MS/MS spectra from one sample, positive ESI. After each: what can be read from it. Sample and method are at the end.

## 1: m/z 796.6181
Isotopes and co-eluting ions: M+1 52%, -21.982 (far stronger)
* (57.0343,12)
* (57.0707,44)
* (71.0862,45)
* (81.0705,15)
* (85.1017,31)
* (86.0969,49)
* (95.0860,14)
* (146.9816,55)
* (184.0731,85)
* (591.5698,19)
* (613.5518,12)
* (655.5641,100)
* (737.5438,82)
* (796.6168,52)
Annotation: Lipid PC O-36:1 (C44H88NO7P, [M+Na]+); chains and positions are not fixed. Another ion of the same compound would help confirm this. Retention time: 14.3 min. Energy setting: 30.
Peaks:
  m/z 57.0343 C3H5O+
  m/z 57.0707 C4H9+
  m/z 71.0862 C5H11+
  m/z 81.0705 C6H9+
  m/z 85.1017 C6H13+
  m/z 86.0969 C5H12N+
  m/z 95.0860 C7H11+
  m/z 146.9816 C2H5NaO4P+
  m/z 591.5698 C37H76NaO3+
  m/z 796.6168 precursor

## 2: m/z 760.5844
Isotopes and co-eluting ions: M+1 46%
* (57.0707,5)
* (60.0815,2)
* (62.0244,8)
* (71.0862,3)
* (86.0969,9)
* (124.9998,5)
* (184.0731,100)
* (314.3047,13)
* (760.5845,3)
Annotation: Lipid: PC 34:1 (C42H82NO8P, [M+H]+). Sum composition; the individual chains are not resolved. Retention time: 14.3 min. Energy setting: 30.
Peaks:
  m/z 57.0707 C4H9+
  m/z 62.0244 CH4NO2+
  m/z 86.0969 C5H12N+
  m/z 124.9998 C2H6O4P+
  m/z 184.0731 C5H15NO4P+
  m/z 760.5845 precursor

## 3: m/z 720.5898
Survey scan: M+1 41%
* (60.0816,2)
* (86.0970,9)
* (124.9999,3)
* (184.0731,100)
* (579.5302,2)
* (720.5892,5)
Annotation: ether phosphatidylcholine; PC O-32:0; C40H82NO7P; [M+H]+. Sum composition; the individual chains are not resolved. Retention time: 14.4 min. Energy setting: 30.
Peaks:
  m/z 86.0970 C5H12N+
  m/z 184.0731 C5H15NO4P+
  m/z 720.5892 precursor

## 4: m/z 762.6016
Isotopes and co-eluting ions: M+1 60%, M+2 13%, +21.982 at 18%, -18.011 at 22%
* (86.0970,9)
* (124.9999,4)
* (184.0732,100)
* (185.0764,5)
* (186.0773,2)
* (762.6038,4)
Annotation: PC 34:0, C42H84NO8P, [M+H]+; phosphatidylcholine by its class-specific fragments. Only the total of carbons and double bonds is known. Retention time: 14.4 min. Energy setting: 30.
Peaks:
  m/z 86.0970 C5H12N+
  m/z 184.0732 C5H15NO4P+
  m/z 762.6038 precursor

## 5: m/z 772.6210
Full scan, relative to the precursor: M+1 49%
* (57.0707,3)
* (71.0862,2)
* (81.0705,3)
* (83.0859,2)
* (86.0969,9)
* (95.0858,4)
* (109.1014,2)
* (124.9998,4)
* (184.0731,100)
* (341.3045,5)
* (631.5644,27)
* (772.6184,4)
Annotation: [M+H]+ of PC O-36:2, C44H86NO7P (rule-based lipid annotation). Retention time: 14.4 min. Energy setting: 30.
Peaks:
  m/z 86.0969 C5H12N+
  m/z 95.0858 C7H11+
  m/z 184.0731 C5H15NO4P+
  m/z 772.6184 precursor

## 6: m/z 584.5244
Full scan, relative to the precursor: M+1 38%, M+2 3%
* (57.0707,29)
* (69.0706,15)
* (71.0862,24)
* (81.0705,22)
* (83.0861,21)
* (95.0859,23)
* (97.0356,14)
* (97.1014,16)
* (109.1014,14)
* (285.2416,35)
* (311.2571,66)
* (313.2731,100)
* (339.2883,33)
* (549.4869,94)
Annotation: diacylglycerol; DG 32:1; C35H66O5; [M+NH4]+. Retention time: 14.4 min. Energy setting: 30.
Peaks:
  m/z 57.0707 C4H9+
  m/z 69.0706 C5H9+
  m/z 71.0862 C5H11+
  m/z 81.0705 C6H9+
  m/z 83.0861 C6H11+
  m/z 95.0859 C7H11+
  m/z 97.1014 C7H13+
  m/z 109.1014 C8H13+

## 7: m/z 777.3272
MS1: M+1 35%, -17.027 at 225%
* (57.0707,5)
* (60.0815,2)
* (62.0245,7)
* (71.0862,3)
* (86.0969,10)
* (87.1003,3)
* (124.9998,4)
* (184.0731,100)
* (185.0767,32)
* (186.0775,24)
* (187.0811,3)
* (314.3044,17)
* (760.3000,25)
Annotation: Unassigned. Retention time: 14.4 min. Energy setting: 30.

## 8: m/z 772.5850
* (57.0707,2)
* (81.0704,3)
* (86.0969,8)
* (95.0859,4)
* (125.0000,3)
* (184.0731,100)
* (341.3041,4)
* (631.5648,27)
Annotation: The ion is C43H83NO8P+. Likely class: Glycerophospholipids. Retention time: 14.4 min. Energy setting: 30.
Peaks:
  m/z 86.0969 C5H12N+
  m/z 184.0731 C5H15NO4P+

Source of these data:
Source: Mus musculus
Instrument: Thermo Q Exactive Plus Orbitrap
Time: 48 hours after transfection
Strain: N2A Piezo1 knockout cell line
Method: positive ionization, reversed phase lipidomics
Material: Neuro2A cells
Sample: chromatography: Reversed phase; Agilent InfinityLab Poroshell 120 EC-C18 (100 x 3mm,2.7um)
Title: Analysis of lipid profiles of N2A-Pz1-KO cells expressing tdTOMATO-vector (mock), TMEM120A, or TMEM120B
